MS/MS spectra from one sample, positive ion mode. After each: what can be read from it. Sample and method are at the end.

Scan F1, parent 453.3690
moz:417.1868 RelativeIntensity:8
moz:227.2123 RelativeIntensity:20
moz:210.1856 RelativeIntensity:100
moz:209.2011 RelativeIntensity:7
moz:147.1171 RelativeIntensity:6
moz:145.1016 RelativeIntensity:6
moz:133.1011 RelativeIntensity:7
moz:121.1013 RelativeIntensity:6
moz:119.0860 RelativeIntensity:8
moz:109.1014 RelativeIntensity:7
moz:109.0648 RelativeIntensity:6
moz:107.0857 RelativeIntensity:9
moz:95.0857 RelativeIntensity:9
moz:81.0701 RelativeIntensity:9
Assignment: Best ion formula, uncertain: C26H49N2O4+. (p = 0.66). RT = 597 s.
Annotated peaks: 81.0701: C6H9+; 95.0857: C7H11+; 107.0857: C8H11+; 109.0648: C7H9O+; 109.1014: C8H13+; 119.0860: C9H11+; 121.1013: C9H13+; 133.1011: C10H13+; 145.1016: C11H13+; 147.1171: C11H15+; 209.2011: C13H25N2+; 210.1856: C13H24NO+; 227.2123: C13H27N2O+

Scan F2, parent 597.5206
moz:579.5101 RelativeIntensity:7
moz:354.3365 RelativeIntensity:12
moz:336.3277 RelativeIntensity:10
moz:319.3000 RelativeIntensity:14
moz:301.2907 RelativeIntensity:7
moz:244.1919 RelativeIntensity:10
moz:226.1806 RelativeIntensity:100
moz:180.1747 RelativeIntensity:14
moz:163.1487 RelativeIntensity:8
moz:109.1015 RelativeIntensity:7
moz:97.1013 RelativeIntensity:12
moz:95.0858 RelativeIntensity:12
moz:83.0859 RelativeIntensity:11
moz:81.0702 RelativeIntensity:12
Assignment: Best ion formula, uncertain: C35H69N2O5+. (p = 0.86). RT = 680 s.
Annotated peaks: 81.0702: C6H9+; 83.0859: C6H11+; 95.0858: C7H11+; 97.1013: C7H13+; 109.1015: C8H13+; 163.1487: C12H19+; 180.1747: C12H22N+; 226.1806: C13H24NO2+; 244.1919: C13H26NO3+; 301.2907: C22H37+; 319.3000: C22H39O+; 336.3277: C22H42NO+; 354.3365: C22H44NO2+; 579.5101: C35H67N2O4+ (H2O lost)

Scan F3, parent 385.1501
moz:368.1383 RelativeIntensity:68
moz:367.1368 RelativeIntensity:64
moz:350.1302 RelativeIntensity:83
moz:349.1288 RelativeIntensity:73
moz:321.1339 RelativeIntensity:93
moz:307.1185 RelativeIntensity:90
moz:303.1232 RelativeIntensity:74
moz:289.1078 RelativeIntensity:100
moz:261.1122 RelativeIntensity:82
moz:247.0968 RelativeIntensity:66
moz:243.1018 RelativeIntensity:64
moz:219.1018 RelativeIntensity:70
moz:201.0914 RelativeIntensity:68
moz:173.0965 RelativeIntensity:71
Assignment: C18H25O9+; most likely C18H24O9 as [M+H]+. No structure assigned. (p = 0.96). RT = 290 s.
Annotated peaks: 173.0965: C12H13O+; 201.0914: C13H13O2+; 219.1018: C13H15O3+; 243.1018: C15H15O3+; 247.0968: C14H15O4+; 261.1122: C15H17O4+; 289.1078: C16H17O5+ (C2H8O4 lost); 303.1232: C17H19O5+ (CH6O4 lost); 307.1185: C16H19O6+ (C2H6O3 lost); 321.1339: C17H21O6+ (CH2O2 + H2O lost); 349.1288: C18H21O7+ (2 H2O lost)

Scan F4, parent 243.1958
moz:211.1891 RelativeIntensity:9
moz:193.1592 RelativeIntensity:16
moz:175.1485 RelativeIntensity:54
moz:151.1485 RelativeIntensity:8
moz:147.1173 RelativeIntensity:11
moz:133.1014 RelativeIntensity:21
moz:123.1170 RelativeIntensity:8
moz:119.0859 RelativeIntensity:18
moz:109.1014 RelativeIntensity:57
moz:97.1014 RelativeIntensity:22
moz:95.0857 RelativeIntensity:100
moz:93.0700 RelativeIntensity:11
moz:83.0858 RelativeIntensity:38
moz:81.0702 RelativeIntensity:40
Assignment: Ion formula C14H27O3+; adduct and structure open. (p = 0.99). RT = 653 s.
Annotated peaks: 81.0702: C6H9+; 83.0858: C6H11+; 93.0700: C7H9+; 95.0857: C7H11+; 97.1014: C7H13+; 109.1014: C8H13+; 119.0859: C9H11+; 123.1170: C9H15+; 133.1014: C10H13+; 147.1173: C11H15+ (C3H12O3 lost); 151.1485: C11H19+ (C3H8O3 lost); 175.1485: C13H19+ (CH8O3 lost); 193.1592: C13H21O+ (CH6O2 lost)

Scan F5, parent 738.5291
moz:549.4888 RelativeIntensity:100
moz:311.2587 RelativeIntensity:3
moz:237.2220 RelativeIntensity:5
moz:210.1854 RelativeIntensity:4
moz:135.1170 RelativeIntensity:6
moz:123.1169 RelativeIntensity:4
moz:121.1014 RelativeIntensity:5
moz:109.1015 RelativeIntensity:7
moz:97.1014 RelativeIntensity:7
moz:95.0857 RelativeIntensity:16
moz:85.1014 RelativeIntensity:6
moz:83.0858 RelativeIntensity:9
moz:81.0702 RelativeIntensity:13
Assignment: phosphatidylglycerol (or its isomer BMP); PG 32:1; C38H73O10P; [M+NH4]+. Sum composition; the individual chains are not resolved. RT = 650 s.
Annotated peaks: 81.0702: C6H9+; 83.0858: C6H11+; 85.1014: C6H13+; 95.0857: C7H11+; 97.1014: C7H13+; 109.1015: C8H13+; 121.1014: C9H13+; 123.1169: C9H15+; 135.1170: C10H15+; 237.2220: C16H29O+; 549.4888: C35H65O4+

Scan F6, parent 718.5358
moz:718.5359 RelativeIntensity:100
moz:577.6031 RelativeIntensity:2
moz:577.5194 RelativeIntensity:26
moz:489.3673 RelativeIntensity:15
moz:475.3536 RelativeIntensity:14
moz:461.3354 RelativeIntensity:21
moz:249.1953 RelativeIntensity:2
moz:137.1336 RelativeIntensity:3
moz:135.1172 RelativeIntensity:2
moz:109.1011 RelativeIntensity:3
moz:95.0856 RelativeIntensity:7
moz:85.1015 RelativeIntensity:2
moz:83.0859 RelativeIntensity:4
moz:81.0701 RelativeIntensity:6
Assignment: PE 34:1, C39H76NO8P, [M+H]+; phosphatidylethanolamine by its class-specific fragments. Sum composition; the individual chains are not resolved. RT = 625 s.
Annotated peaks: 81.0701: C6H9+; 83.0859: C6H11+; 85.1015: C6H13+; 95.0856: C7H11+; 109.1011: C8H13+; 135.1172: C10H15+; 137.1336: C10H17+; 475.3536: C26H52O5P+; 577.5194: C37H69O4+; 718.5359: C39H77NO8P+ precursor

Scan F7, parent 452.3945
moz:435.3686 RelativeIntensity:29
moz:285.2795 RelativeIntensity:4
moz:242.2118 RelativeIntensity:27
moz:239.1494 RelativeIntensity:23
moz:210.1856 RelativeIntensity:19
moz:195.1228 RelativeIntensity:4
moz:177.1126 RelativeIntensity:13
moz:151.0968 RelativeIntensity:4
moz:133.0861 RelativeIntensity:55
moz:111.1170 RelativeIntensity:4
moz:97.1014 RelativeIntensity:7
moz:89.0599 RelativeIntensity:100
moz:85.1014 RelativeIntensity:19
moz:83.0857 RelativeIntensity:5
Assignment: Ion formula C24H54NO6+; adduct and structure open. Class: Organooxygen compounds. (p = 0.99). RT = 683 s.
Annotated peaks: 83.0857: C6H11+; 85.1014: C6H13+; 97.1014: C7H13+; 210.1856: C13H24NO+; 239.1494: C10H23O6+; 242.2118: C14H28NO2+; 435.3686: C24H51O6+ (NH3 lost)

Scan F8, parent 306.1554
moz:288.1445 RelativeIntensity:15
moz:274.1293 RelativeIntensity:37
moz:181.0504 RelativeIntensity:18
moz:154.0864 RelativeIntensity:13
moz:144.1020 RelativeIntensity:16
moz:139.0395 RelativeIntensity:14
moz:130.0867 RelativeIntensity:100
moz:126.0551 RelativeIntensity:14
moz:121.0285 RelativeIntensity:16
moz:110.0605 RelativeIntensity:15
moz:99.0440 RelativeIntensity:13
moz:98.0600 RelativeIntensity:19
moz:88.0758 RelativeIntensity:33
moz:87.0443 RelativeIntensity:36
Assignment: Ion formula C13H24NO7+; adduct and structure open. (p = 0.99). RT = 63 s.
Annotated peaks: 87.0443: C4H7O2+; 88.0758: C4H10NO+; 98.0600: C5H8NO+; 99.0440: C5H7O2+; 110.0605: C6H8NO+; 121.0285: C7H5O2+; 126.0551: C6H8NO2+; 130.0867: C6H12NO2+; 139.0395: C7H7O3+; 144.1020: C7H14NO2+; 154.0864: C8H12NO2+; 274.1293: C12H20NO6+ (CH4O lost); 288.1445: C13H22NO6+ (H2O lost)

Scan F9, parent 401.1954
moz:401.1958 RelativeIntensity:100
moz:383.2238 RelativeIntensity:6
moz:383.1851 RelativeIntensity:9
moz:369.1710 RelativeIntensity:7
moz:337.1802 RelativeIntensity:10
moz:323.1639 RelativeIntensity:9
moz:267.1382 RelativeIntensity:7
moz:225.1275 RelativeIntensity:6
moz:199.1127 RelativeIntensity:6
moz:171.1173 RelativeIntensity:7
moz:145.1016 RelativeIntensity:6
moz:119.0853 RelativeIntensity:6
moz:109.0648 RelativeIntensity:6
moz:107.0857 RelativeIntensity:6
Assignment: Best ion formula, uncertain: C23H29O6+. (p = 0.74). RT = 526 s.
Annotated peaks: 107.0857: C8H11+; 109.0648: C7H9O+; 119.0853: C9H11+; 145.1016: C11H13+; 171.1173: C13H15+; 199.1127: C14H15O+; 225.1275: C16H17O+; 267.1382: C18H19O2+; 323.1639: C21H23O3+ (C2H6O3 lost); 337.1802: C22H25O3+ (CH2O2 + H2O lost); 369.1710: C22H25O5+ (CH4O lost); 383.1851: C23H27O5+ (H2O lost); 401.1958: C23H29O6+ precursor

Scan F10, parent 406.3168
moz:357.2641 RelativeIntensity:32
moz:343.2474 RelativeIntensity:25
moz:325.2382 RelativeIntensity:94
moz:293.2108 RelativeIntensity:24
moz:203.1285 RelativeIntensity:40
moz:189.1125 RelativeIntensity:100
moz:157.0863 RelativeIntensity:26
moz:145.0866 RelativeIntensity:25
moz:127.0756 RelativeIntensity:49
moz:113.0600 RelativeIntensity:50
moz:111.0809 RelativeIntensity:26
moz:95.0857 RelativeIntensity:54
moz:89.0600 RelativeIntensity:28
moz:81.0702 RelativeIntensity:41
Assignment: C21H44NO6+; most likely C21H40O6 as [M+NH4]+. No structure assigned. (p = 0.97). RT = 656 s.
Annotated peaks: 81.0702: C6H9+; 95.0857: C7H11+; 111.0809: C7H11O+; 113.0600: C6H9O2+; 127.0756: C7H11O2+; 145.0866: C7H13O3+; 157.0863: C8H13O3+; 189.1125: C9H17O4+; 203.1285: C10H19O4+; 293.2108: C18H29O3+; 325.2382: C19H33O4+ (C2H11NO2 lost); 343.2474: C19H35O5+ (C2H9NO lost); 357.2641: C20H37O5+ (CH7NO lost)

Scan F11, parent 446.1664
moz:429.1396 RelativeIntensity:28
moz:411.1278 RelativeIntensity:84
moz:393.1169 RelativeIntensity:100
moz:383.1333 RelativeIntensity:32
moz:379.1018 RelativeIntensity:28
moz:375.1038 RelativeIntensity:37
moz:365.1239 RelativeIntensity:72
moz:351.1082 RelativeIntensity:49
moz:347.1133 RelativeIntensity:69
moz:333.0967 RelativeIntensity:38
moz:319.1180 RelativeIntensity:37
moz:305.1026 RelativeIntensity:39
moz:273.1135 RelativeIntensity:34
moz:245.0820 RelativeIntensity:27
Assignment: Best ion formula, uncertain: C19H28NO11+. (p = 0.69). RT = 222 s.
Annotated peaks: 245.0820: C14H13O4+; 273.1135: C16H17O4+; 305.1026: C16H17O6+; 319.1180: C17H19O6+; 333.0967: C17H17O7+; 347.1133: C18H19O7+ (CH9NO4 lost); 351.1082: C17H19O8+ (C2H9NO3 lost); 365.1239: C18H21O8+ (CH7NO3 lost); 379.1018: C18H19O9+ (CH9NO2 lost); 383.1333: C18H23O9+ (CH5NO2 lost); 393.1169: C19H21O9+ (2 H2O + NH3 lost); 411.1278: C19H23O10+ (H2O + NH3 lost); 429.1396: C19H25O11+ (NH3 lost)

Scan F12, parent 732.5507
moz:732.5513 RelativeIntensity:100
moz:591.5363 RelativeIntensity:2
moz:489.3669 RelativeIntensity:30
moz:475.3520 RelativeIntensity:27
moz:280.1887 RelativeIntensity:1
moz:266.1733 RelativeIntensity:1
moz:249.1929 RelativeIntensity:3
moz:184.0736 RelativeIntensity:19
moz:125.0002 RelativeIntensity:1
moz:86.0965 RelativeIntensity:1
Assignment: Formula only (level 4): ion C40H79NO8P+; adduct uncertain. RT = 632 s.
Annotated peaks: 86.0965: C5H12N+; 184.0736: C5H15NO4P+; 591.5363: C38H71O4+; 732.5513: C40H79NO8P+ precursor

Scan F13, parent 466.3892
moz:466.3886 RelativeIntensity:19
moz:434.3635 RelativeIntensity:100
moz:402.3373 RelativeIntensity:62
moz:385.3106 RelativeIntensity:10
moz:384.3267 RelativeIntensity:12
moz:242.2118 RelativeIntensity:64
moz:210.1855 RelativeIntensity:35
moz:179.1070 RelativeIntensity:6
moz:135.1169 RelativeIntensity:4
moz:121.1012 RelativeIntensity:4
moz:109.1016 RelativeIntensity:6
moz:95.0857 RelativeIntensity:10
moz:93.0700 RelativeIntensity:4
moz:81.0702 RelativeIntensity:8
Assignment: Ion formula C28H52NO4+; adduct and structure open. (p = 1.00). RT = 682 s.
Annotated peaks: 81.0702: C6H9+; 95.0857: C7H11+; 109.1016: C8H13+; 121.1012: C9H13+; 179.1070: C11H15O2+; 210.1855: C13H24NO+; 242.2118: C14H28NO2+; 384.3267: C26H42NO+ (C2H10O3 lost); 385.3106: C26H41O2+ (C2H11NO2 lost); 402.3373: C26H44NO2+ (C2H8O2 lost); 434.3635: C27H48NO3+ (CH4O lost); 466.3886: C28H52NO4+ precursor

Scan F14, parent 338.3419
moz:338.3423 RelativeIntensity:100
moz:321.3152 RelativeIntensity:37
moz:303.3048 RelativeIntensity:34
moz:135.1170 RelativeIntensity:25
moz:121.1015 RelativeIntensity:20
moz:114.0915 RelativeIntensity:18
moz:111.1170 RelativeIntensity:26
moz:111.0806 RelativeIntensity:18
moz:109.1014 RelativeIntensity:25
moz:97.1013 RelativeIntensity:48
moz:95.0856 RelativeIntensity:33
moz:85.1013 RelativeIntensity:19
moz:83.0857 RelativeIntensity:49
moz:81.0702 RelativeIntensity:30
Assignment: C22H44NO+; most likely C22H43NO as [M+H]+. No structure assigned. Class: Fatty Acyls. (p = 0.94). RT = 761 s.
Annotated peaks: 81.0702: C6H9+; 83.0857: C6H11+; 85.1013: C6H13+; 95.0856: C7H11+; 97.1013: C7H13+; 109.1014: C8H13+; 111.0806: C7H11O+; 111.1170: C8H15+; 114.0915: C6H12NO+; 121.1015: C9H13+; 135.1170: C10H15+; 303.3048: C22H39+ (H2O + NH3 lost); 321.3152: C22H41O+ (NH3 lost); 338.3423: C22H44NO+ precursor

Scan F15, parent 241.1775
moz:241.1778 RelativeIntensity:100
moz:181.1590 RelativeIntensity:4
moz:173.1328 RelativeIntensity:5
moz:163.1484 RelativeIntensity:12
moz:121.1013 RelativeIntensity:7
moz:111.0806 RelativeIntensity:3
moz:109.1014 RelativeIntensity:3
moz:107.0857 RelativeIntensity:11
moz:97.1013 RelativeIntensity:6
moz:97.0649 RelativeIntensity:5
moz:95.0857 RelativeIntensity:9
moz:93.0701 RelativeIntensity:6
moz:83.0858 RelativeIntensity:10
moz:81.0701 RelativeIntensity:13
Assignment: C12H26NaO3+; most likely C12H26O3 as [M+Na]+. No structure assigned. Class: Organooxygen compounds. This ion alone may not settle the call. (p = 0.92). RT = 596 s.
Annotated peaks: 81.0701: C6H9+; 83.0858: C6H11+; 93.0701: C7H9+; 95.0857: C7H11+; 97.0649: C6H9O+; 97.1013: C7H13+; 107.0857: C8H11+; 109.1014: C8H13+; 111.0806: C7H11O+; 121.1013: C9H13+; 163.1484: C12H19+ (H7NaO3 lost); 181.1590: C12H21O+ (H5NaO2 lost); 241.1778: C12H26NaO3+ precursor

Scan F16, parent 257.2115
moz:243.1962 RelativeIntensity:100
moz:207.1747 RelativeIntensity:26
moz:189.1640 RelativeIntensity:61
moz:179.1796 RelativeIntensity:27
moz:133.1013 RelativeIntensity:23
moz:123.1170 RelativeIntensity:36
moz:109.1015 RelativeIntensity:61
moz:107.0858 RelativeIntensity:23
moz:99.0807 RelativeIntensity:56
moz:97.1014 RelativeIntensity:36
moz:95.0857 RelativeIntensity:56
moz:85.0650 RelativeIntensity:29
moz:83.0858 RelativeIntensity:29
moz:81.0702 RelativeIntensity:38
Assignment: C15H29O3+; most likely C15H28O3 as [M+H]+. No structure assigned. (p = 0.97). RT = 635 s.
Annotated peaks: 81.0702: C6H9+; 83.0858: C6H11+; 85.0650: C5H9O+; 95.0857: C7H11+; 97.1014: C7H13+; 99.0807: C6H11O+; 107.0858: C8H11+; 109.1015: C8H13+; 123.1170: C9H15+; 133.1013: C10H13+; 179.1796: C13H23+ (C2H6O3 lost); 189.1640: C14H21+ (CH8O3 lost); 207.1747: C14H23O+ (CH6O2 lost); 243.1962: C14H27O3+ (CH2 lost)

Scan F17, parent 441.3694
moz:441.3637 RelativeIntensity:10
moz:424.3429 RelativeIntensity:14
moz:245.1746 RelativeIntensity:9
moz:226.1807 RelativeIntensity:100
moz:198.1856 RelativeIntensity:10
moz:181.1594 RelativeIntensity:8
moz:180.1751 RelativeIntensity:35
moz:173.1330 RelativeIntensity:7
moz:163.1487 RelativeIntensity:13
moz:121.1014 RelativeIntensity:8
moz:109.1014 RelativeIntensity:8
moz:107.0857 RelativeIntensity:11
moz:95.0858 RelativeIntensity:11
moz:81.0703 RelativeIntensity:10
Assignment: The ion is best explained as C25H49N2O4+. RT = 617 s.
Annotated peaks: 81.0703: C6H9+; 95.0858: C7H11+; 107.0857: C8H11+; 109.1014: C8H13+; 121.1014: C9H13+; 163.1487: C12H19+; 173.1330: C13H17+; 180.1751: C12H22N+; 181.1594: C12H21O+; 198.1856: C12H24NO+; 226.1807: C13H24NO2+; 245.1746: C13H25O4+; 424.3429: C25H46NO4+ (NH3 lost)

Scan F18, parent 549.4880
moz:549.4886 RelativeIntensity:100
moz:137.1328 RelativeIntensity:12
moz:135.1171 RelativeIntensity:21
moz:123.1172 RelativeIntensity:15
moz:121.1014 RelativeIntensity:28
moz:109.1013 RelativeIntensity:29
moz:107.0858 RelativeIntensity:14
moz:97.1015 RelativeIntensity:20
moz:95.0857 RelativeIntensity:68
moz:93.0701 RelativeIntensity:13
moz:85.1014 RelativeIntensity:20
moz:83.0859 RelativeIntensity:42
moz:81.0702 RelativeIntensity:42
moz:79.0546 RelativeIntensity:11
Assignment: Ion formula C35H65O4+; adduct and structure open. Class: Glycerolipids. (p = 1.00). RT = 623 s.
Annotated peaks: 79.0546: C6H7+; 81.0702: C6H9+; 83.0859: C6H11+; 85.1014: C6H13+; 93.0701: C7H9+; 95.0857: C7H11+; 97.1015: C7H13+; 107.0858: C8H11+; 109.1013: C8H13+; 121.1014: C9H13+; 123.1172: C9H15+; 135.1171: C10H15+; 137.1328: C10H17+; 549.4886: C35H65O4+ precursor

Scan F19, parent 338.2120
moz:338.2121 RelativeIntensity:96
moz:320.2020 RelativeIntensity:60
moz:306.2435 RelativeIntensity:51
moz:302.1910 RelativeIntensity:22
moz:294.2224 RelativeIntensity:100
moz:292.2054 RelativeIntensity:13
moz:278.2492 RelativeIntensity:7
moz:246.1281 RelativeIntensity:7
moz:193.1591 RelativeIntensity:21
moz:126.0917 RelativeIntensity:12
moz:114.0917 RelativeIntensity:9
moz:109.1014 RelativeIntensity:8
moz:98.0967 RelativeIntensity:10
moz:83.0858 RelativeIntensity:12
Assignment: Ion formula C22H28NO2+; adduct and structure open. (p = 1.00). RT = 647 s.
Annotated peaks: 83.0858: C6H11+; 98.0967: C6H12N+; 109.1014: C8H13+; 114.0917: C6H12NO+; 126.0917: C7H12NO+; 193.1591: C13H21O+; 292.2054: C21H26N+ (CH2O2 lost); 294.2224: C21H28N+ (CO2 lost); 302.1910: C22H24N+ (2 H2O lost); 320.2020: C22H26NO+ (H2O lost); 338.2121: C22H28NO2+ precursor

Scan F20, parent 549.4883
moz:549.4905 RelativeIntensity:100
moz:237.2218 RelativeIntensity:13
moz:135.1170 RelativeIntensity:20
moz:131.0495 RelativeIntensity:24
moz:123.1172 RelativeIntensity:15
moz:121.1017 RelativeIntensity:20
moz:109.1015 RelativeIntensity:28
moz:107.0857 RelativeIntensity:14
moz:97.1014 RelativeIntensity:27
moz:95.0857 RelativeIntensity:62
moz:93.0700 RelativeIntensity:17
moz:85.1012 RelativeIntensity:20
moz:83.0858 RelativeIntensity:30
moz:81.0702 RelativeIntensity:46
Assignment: Ion formula C35H65O4+; adduct and structure open. Class: Glycerolipids. (p = 1.00). RT = 650 s.
Annotated peaks: 81.0702: C6H9+; 83.0858: C6H11+; 85.1012: C6H13+; 93.0700: C7H9+; 95.0857: C7H11+; 97.1014: C7H13+; 107.0857: C8H11+; 109.1015: C8H13+; 121.1017: C9H13+; 123.1172: C9H15+; 131.0495: C9H7O+; 135.1170: C10H15+; 237.2218: C16H29O+; 549.4905: C35H65O4+ precursor

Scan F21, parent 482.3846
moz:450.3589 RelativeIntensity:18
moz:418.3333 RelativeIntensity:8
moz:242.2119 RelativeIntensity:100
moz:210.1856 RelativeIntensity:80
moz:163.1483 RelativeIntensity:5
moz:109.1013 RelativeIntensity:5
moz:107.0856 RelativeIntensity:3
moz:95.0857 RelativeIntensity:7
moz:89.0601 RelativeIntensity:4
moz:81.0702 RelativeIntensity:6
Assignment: Ion formula C28H52NO5+; adduct and structure open. (p = 0.98). RT = 671 s.
Annotated peaks: 81.0702: C6H9+; 95.0857: C7H11+; 109.1013: C8H13+; 163.1483: C12H19+; 210.1856: C13H24NO+; 242.2119: C14H28NO2+; 418.3333: C26H44NO3+ (C2H8O2 lost); 450.3589: C27H48NO4+ (CH4O lost)

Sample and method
Source given for the study: environmental samples
Mass spectrometer: Q Exactive
Study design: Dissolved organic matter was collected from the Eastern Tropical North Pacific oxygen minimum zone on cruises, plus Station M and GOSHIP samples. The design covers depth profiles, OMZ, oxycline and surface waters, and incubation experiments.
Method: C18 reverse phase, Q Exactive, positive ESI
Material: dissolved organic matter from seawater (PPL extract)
Extract: solid phase extraction (PPL), methanol
Project: Lab ETNP 2017 and 2018
Accession: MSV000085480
